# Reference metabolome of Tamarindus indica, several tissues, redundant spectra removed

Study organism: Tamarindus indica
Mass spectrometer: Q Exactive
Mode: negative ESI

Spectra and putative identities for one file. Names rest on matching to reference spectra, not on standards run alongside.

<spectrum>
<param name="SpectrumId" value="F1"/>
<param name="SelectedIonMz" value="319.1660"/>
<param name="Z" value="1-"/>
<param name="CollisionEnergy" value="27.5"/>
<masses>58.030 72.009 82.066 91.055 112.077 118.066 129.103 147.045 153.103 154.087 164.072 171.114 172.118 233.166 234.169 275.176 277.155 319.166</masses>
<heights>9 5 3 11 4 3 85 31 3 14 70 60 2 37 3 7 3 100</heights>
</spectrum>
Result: The ion is C17H23N2O4-. Likely class: Carboxylic acids and derivatives.
Peaks:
- 58.030: C2H4NO-
- 72.009: C2H2NO2-
- 91.055: C7H7-
- 112.077: C6H10NO-
- 129.103: C6H13N2O-
- 147.045: C9H7O2-
- 154.087: C8H12NO2-
- 164.072: C9H10NO2-
- 171.114: C8H15N2O2-
- 233.166: C14H21N2O- (C3H2O3 lost)
- 275.176: C16H23N2O2- (CO2 lost)
- 319.166: precursor

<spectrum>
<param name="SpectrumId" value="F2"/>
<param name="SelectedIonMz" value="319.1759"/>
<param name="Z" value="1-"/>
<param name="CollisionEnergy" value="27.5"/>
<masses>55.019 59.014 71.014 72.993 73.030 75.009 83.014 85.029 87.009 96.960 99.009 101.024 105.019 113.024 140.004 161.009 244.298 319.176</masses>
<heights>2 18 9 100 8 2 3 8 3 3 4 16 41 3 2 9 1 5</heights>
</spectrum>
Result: The ion is C15H27O7-.
Peaks:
- 59.014: C2H3O2-
- 71.014: C3H3O2-
- 72.993: C2HO3-
- 73.030: C3H5O2-
- 85.029: C4H5O2-
- 99.009: C4H3O3-
- 101.024: C4H5O3-
- 105.019: C3H5O4-
- 161.009: C5H5O6-
- 319.176: precursor

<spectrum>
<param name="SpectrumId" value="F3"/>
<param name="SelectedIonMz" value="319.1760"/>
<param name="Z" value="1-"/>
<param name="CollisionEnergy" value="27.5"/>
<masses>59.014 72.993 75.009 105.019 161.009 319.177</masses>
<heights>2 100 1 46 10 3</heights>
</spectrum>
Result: Likely formula C15H28O7 ([M-H]-, ion C15H27O7-).
Peaks:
- 72.993: C2HO3-
- 105.019: C3H5O4-
- 161.009: C5H5O6-
- 319.177: precursor

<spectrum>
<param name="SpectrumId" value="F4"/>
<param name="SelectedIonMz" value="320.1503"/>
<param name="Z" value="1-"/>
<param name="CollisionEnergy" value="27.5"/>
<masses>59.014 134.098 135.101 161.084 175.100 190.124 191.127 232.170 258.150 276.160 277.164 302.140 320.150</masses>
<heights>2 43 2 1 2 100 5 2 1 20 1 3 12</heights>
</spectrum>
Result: Likely formula C17H23NO5 ([M-H]-, ion C17H22NO5-). Likely class: Carboxylic acids and derivatives.
Peaks:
- 134.098: C9H12N-
- 190.124: C12H16NO-
- 276.160: C16H22NO3- (CO2 lost)
- 320.150: precursor

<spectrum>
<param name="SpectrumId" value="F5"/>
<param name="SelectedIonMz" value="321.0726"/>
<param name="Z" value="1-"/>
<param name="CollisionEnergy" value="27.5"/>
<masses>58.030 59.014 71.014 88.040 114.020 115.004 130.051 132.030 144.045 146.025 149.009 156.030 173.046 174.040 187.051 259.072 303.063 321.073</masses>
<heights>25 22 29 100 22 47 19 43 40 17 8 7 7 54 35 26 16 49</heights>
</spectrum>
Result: Likely formula C14H14N2O7 ([M-H]-, ion C14H13N2O7-). Likely class: Carboxylic acids and derivatives.
Candidates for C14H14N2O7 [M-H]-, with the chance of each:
- O=C(O)CC(NC(=O)CC1(O)C(=O)Nc2ccccc21)C(=O)O: 0.45
- not listed: 0.55
Peaks:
- 58.030: C2H4NO-
- 59.014: C2H3O2-
- 71.014: C3H3O2-
- 88.040: C3H6NO2-
- 114.020: C4H4NO3-
- 115.004: C4H3O4-
- 130.051: C5H8NO3-
- 132.030: C4H6NO4-
- 144.045: C9H6NO-
- 149.009: C4H5O6-
- 156.030: C6H6NO4-
- 173.046: C7H9O5-
- 174.040: C6H8NO5-
- 187.051: C10H7N2O2-
- 259.072: C13H11N2O4- (CH2O3 lost)
- 303.063: C14H11N2O6- (H2O lost)
- 321.073: precursor

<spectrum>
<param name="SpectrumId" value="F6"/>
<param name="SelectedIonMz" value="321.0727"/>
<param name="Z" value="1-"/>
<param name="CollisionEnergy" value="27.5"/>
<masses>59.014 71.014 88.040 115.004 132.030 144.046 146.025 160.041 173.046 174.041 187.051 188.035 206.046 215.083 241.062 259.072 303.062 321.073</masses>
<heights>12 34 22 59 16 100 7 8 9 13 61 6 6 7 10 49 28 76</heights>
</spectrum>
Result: Likely formula C14H14N2O7 ([M-H]-, ion C14H13N2O7-). Likely class: Carboxylic acids and derivatives.
Candidates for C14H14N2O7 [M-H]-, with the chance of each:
- O=C(O)CC(NC(=O)CC1(O)C(=O)Nc2ccccc21)C(=O)O: 0.45
- not listed: 0.55
Peaks:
- 59.014: C2H3O2-
- 71.014: C3H3O2-
- 88.040: C3H6NO2-
- 115.004: C4H3O4-
- 132.030: C4H6NO4-
- 144.046: C9H6NO-
- 160.041: C9H6NO2-
- 173.046: C7H9O5-
- 174.041: C6H8NO5-
- 187.051: C10H7N2O2-
- 188.035: C10H6NO3-
- 206.046: C10H8NO4-
- 215.083: C12H11N2O2-
- 241.062: C13H9N2O3- (CH4O4 lost)
- 259.072: C13H11N2O4- (CH2O3 lost)
- 303.062: C14H11N2O6- (H2O lost)
- 321.073: precursor

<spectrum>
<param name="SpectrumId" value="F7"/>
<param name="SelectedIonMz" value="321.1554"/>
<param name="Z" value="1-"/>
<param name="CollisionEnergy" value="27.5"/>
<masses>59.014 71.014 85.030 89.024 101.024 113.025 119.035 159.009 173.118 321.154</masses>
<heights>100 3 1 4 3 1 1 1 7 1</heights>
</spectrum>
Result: Likely formula C14H26O8 ([M-H]-, ion C14H25O8-).
Peaks:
- 59.014: C2H3O2-
- 173.118: C9H17O3-
- 321.154: precursor

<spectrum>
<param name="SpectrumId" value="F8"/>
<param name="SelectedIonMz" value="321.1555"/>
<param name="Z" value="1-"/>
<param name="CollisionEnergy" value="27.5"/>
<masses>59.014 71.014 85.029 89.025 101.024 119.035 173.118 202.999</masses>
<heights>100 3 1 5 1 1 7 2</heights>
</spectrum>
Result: Likely formula C14H26O8 ([M-H]-, ion C14H25O8-).
Peaks:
- 59.014: C2H3O2-
- 89.025: C3H5O3-
- 173.118: C9H17O3-

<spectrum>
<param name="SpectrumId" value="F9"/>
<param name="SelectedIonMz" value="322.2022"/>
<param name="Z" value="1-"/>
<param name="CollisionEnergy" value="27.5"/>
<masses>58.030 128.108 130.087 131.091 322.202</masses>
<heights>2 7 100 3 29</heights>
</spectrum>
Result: Likely formula C18H29NO4 ([M-H]-, ion C18H28NO4-). Likely class: Carboxylic acids and derivatives.
Candidates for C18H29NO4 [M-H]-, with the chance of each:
- JA-L-Ile, CCC=CCC1C(=O)CCC1CC(=O)NC(C(=O)O)C(C)CC: 0.30
- CCC=CCC1C(=O)CCC1CC(=O)NC(CC(C)C)C(=O)O: 0.13
- not listed: 0.57
Peaks:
- 128.108: C7H14NO-
- 130.087: C6H12NO2-
- 322.202: precursor

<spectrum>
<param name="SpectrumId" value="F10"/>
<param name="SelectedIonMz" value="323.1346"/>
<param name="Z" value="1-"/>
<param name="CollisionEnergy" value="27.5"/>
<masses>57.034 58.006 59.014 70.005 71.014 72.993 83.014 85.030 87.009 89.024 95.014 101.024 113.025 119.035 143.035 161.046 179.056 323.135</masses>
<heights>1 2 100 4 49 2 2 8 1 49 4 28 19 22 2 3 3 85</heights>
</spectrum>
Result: The ion is C13H23O9-.
Peaks:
- 59.014: C2H3O2-
- 71.014: C3H3O2-
- 85.030: C4H5O2-
- 89.024: C3H5O3-
- 101.024: C4H5O3-
- 113.025: C5H5O3-
- 119.035: C4H7O4-
- 323.135: precursor

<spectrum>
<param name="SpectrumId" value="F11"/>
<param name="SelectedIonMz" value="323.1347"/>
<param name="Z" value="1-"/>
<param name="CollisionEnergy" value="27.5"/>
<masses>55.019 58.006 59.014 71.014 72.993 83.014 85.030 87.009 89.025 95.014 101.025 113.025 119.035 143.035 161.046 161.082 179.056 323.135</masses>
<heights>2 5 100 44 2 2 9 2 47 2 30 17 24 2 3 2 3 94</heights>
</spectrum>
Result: The ion is C13H23O9-.
Peaks:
- 59.014: C2H3O2-
- 71.014: C3H3O2-
- 85.030: C4H5O2-
- 89.025: C3H5O3-
- 101.025: C4H5O3-
- 113.025: C5H5O3-
- 119.035: C4H7O4-
- 323.135: precursor

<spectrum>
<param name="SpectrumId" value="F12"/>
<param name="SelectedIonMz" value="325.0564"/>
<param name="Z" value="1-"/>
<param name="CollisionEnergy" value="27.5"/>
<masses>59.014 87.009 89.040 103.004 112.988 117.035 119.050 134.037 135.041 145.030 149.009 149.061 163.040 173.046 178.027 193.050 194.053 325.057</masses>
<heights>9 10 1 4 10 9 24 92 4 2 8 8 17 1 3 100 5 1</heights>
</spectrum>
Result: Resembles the [M-H]- spectrum of feruloyl malate (COc1cc(C=CC(=O)OC(CC(=O)O)C(=O)O)ccc1O, m/z 309.0616); the precursor differs by +O. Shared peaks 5, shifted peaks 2. Formula C14H14O9, [M-H]-. Probably an extra oxygen (hydroxylated or oxidized form); the site is not known. Treat the relationship as a lead only.
Peaks:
- 87.009: C3H3O3-
- 89.040: C7H5-
- 117.035: C8H5O-
- 134.037: C8H6O2-•
- 149.009: C4H5O6-
- 149.061: C9H9O2-
- 193.050: C10H9O4-
- 325.057: precursor

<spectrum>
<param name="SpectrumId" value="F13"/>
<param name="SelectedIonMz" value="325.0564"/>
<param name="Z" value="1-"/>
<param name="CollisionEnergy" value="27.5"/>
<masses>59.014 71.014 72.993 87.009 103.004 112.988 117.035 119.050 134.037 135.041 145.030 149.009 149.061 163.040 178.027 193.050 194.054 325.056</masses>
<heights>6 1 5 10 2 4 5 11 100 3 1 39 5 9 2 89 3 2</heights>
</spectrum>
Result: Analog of feruloyl malate (COc1cc(C=CC(=O)OC(CC(=O)O)C(=O)O)ccc1O); mass difference +15.9949, +O. (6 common, 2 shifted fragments) Formula C14H14O9, [M-H]-. Suggests an extra oxygen (hydroxylated or oxidized form). The formula is firmer than the structure.
Peaks:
- 71.014: C3H3O2-
- 72.993: C2HO3-
- 87.009: C3H3O3-
- 117.035: C8H5O-
- 134.037: C8H6O2-•
- 149.009: C4H5O6-
- 149.061: C9H9O2-
- 193.050: C10H9O4-
- 325.056: precursor

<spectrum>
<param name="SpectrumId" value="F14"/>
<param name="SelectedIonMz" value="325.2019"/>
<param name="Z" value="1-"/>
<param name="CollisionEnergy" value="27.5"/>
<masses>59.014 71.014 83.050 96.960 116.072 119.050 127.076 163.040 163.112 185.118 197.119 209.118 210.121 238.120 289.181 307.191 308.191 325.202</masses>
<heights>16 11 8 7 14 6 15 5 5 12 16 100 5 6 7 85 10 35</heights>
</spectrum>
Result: Likely formula C18H30O5 ([M-H]-, ion C18H29O5-).
Peaks:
- 59.014: C2H3O2-
- 71.014: C3H3O2-
- 83.050: C5H7O-
- 119.050: C8H7O-
- 127.076: C7H11O2-
- 163.040: C9H7O3-
- 163.112: C11H15O-
- 185.118: C10H17O3-
- 197.119: C11H17O3-
- 209.118: C12H17O3-
- 289.181: C18H25O3- (2 H2O lost)
- 307.191: C18H27O4- (H2O lost)
- 325.202: precursor

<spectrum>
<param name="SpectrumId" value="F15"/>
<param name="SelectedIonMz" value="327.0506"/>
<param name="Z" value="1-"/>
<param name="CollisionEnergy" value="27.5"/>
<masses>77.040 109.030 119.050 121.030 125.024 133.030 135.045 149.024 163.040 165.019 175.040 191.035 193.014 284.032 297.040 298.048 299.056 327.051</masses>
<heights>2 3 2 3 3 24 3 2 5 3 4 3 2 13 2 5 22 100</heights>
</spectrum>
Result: Likely formula C17H12O7 ([M-H]-, ion C17H11O7-).
Peaks:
- 77.040: C6H5-
- 109.030: C6H5O2-
- 121.030: C7H5O2-
- 125.024: C6H5O3-
- 133.030: C8H5O2-
- 149.024: C8H5O3-
- 163.040: C9H7O3-
- 165.019: C8H5O4-
- 175.040: C10H7O3-
- 191.035: C10H7O4-
- 193.014: C9H5O5-
- 284.032: C15H8O6-•
- 297.040: C16H9O6- (CH2O lost)
- 298.048: C16H10O6-•
- 299.056: C16H11O6- (CO lost)
- 327.051: precursor

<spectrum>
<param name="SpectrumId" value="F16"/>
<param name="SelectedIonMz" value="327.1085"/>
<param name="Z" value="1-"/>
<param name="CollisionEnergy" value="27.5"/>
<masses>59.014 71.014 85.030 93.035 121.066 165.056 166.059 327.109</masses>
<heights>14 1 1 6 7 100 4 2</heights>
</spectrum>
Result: Likely formula C15H20O8 ([M-H]-, ion C15H19O8-).
Peaks:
- 59.014: C2H3O2-
- 93.035: C6H5O-
- 121.066: C8H9O-
- 165.056: C9H9O3-
- 327.109: precursor

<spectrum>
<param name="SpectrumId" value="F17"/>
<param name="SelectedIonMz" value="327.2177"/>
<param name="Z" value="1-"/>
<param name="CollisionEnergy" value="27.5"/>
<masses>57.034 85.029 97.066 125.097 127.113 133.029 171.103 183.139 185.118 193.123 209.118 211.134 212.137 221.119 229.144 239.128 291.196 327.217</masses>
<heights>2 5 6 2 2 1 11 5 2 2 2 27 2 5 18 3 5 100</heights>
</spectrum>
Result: [M-H]- of FA 18:2;O3, C18H32O5; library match, given at the level the spectrum supports. The places of the oxygens and of any double bond are not determined. Belongs to fatty acid.
Peaks:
- 57.034: C3H5O-
- 85.029: C4H5O2-
- 97.066: C6H9O-
- 127.113: C8H15O-
- 171.103: C9H15O3-
- 183.139: C11H19O2-
- 185.118: C10H17O3-
- 193.123: C12H17O2-
- 209.118: C12H17O3-
- 211.134: C12H19O3-
- 229.144: C12H21O4- (C6H10O lost)
- 239.128: C13H19O4- (C5H12O lost)
- 291.196: C18H27O3- (2 H2O lost)
- 327.217: precursor

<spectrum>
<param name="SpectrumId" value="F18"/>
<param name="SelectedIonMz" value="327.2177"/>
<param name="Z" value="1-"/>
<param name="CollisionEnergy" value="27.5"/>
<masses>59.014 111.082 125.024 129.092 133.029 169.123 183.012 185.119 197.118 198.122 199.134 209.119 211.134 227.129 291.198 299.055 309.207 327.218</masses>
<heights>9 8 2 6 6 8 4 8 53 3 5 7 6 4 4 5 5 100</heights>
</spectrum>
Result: Likely formula C18H32O5 ([M-H]-, ion C18H31O5-).
Peaks:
- 59.014: C2H3O2-
- 111.082: C7H11O-
- 125.024: C6H5O3-
- 129.092: C7H13O2-
- 133.029: C8H5O2-
- 169.123: C10H17O2-
- 185.119: C10H17O3-
- 197.118: C11H17O3-
- 199.134: C11H19O3-
- 209.119: C12H17O3-
- 211.134: C12H19O3-
- 227.129: C12H19O4-
- 291.198: C18H27O3- (2 H2O lost)
- 309.207: C18H29O4- (H2O lost)
- 327.218: precursor

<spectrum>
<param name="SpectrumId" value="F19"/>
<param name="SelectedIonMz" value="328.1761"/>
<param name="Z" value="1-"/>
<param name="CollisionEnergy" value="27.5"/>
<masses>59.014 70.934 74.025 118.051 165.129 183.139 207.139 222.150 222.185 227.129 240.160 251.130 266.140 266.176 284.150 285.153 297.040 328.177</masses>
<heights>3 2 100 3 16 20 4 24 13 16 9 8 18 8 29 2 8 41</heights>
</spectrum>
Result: Likely formula C16H27NO6 ([M-H]-, ion C16H26NO6-). Likely class: Carboxylic acids and derivatives.
Candidates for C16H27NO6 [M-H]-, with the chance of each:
- CC(O)C(NC(=O)CCCCCCCC1CCC(=O)O1)C(=O)O (in silico): 0.11
- not listed: 0.89
Peaks:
- 74.025: C2H4NO2-
- 165.129: C11H17O-
- 183.139: C11H19O2-
- 222.150: C13H20NO2-
- 227.129: C12H19O4-
- 240.160: C13H22NO3- (C3H4O3 lost)
- 251.130: C14H19O4- (C2H7NO2 lost)
- 266.140: C14H20NO4- (C2H6O2 lost)
- 266.176: C15H24NO3- (CH2O3 lost)
- 284.150: C14H22NO5- (C2H4O lost)
- 328.177: precursor

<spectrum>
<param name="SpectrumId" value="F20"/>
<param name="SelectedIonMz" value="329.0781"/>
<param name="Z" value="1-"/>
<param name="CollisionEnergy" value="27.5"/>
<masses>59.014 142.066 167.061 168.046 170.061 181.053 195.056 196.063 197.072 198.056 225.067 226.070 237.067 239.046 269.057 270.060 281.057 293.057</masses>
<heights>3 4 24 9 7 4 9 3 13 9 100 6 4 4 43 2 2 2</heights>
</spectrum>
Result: The ion is C16H13N2O6-.
Peaks:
- 142.066: C10H8N-
- 167.061: C11H7N2-
- 168.046: C11H6NO-
- 170.061: C11H8NO-
- 195.056: C12H7N2O-
- 197.072: C12H9N2O-
- 198.056: C12H8NO2-
- 225.067: C13H9N2O2-
- 269.057: C14H9N2O4- (C2H4O2 lost)
